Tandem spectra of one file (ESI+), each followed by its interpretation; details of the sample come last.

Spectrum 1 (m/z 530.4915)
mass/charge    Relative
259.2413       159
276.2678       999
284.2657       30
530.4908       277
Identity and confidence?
Main product ions: 276.2678 C19H34N+, 259.2413 C19H31+. Ion formula probably C35H64NO2+. It comes off at 1116 s.

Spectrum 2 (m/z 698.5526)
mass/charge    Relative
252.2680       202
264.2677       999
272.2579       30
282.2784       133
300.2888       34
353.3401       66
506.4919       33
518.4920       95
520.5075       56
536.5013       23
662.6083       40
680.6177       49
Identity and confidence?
Fragment formulas: 282.2784 C18H36NO+, 264.2677 C18H34N+, 252.2680 C17H34N+. Level 3: HexCer 18:1;O2/16:1 | C40H75NO8 | [M+H]+. It comes off at 1139 s.

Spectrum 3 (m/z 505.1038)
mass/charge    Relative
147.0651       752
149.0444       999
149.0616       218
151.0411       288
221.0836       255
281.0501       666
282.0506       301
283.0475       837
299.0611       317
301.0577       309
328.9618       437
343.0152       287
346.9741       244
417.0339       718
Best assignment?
Unknown. It comes off at 1151 s.

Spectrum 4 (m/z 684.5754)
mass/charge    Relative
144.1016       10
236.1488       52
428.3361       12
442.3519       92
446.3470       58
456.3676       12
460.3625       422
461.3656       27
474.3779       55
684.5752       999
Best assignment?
Peaks explained: 474.3779 C26H52NO6+, 460.3625 C25H50NO6+, 446.3470 C24H48NO6+, 442.3519 C25H48NO5+, 236.1488 C10H22NO5+. Fragments are those of a DGTS or DGTA betaine lipid. Mass fits DGTS 30:0, C40H77NO7, as [M+H]+. It comes off at 1181 s.

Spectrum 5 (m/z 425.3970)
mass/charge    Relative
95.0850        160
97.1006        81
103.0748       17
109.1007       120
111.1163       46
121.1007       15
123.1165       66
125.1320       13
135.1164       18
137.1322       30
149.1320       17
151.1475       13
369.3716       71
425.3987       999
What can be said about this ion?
Fragments: 369.3716 C24H49O2+, 123.1165 C9H15+, 111.1163 C8H15+, 109.1007 C8H13+, 97.1006 C7H13+, 95.0850 C7H11+. Ion formula probably C27H53O3+. It comes off at 1187 s.

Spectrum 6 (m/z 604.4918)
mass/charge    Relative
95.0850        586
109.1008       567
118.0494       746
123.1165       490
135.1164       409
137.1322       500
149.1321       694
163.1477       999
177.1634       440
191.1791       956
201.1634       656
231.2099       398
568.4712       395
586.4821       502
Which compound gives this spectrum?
Fragment formulas: 191.1791 C14H23+, 163.1477 C12H19+, 149.1321 C11H17+, 118.0494 C4H8NO3+. C37H66NO5+; most likely C37H65NO5 as [M+H]+. No structure assigned. Likely class: Prenol lipids. It comes off at 1203 s.

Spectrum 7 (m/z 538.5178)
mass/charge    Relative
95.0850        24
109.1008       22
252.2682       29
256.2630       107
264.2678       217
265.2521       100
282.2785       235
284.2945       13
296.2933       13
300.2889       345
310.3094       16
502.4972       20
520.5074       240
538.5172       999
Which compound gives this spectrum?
Main product ions: 520.5074 C34H66NO2+, 300.2889 C18H38NO2+. Lipid: Cer 18:1;O2/16:0 (C34H67NO3, [M+H]+). It comes off at 1207 s.

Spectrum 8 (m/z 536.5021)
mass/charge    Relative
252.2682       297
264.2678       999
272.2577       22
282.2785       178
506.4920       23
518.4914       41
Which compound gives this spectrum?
Fragments are those of a ceramide. Mass fits Cer 18:1;O2/16:1, C34H65NO3, as [M+H]+. It comes off at 1221 s.

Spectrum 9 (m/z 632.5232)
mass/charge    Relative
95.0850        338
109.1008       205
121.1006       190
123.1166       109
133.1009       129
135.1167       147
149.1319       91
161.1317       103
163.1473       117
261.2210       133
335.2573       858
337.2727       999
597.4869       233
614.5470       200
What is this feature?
Assigned ions: 597.4869 C39H65O4+, 337.2727 C21H37O3+, 335.2573 C21H35O3+, 121.1006 C9H13+, 109.1008 C8H13+, 95.0850 C7H11+. Lipid: DG 18:2_18:3 (C39H66O5, [M+NH4]+). It comes off at 1235 s.

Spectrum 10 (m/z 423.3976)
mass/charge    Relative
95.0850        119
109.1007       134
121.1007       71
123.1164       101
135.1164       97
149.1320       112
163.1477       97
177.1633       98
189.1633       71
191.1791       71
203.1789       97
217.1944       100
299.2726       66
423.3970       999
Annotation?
Assigned ions: 149.1320 C11H17+, 123.1164 C9H15+, 109.1007 C8H13+, 95.0850 C7H11+. Composition C31H51+; not identified further. It comes off at 1247 s.

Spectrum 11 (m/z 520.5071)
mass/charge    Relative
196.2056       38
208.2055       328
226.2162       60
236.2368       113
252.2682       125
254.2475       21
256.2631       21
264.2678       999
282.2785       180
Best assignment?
Assigned ions: 264.2678 C18H34N+, 208.2055 C14H26N+. Level 3: Cer 34:1;O2 | C34H67NO3 | [M+H-H2O]+. It comes off at 1283 s.

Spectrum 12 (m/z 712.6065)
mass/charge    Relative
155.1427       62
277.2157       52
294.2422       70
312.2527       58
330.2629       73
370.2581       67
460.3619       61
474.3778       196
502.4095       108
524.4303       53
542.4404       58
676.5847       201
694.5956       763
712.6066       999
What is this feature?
Fragment formulas: 694.5956 C42H80NO6+, 676.5847 C42H78NO5+, 502.4095 C28H56NO6+, 474.3778 C26H52NO6+. C42H82NO7+; most likely C42H81NO7 as [M+H]+. No structure assigned. It comes off at 1287 s.

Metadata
Source given for the study: soil microbial community
Mass spectrometer: LTQ Orbitrap Velos Pro
Preparation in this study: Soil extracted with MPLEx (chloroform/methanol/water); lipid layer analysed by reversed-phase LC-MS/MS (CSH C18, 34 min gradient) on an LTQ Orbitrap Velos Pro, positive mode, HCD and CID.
Time: 30 min after wet-up
Treatment: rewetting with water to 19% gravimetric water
Material: arid grassland soil
Method: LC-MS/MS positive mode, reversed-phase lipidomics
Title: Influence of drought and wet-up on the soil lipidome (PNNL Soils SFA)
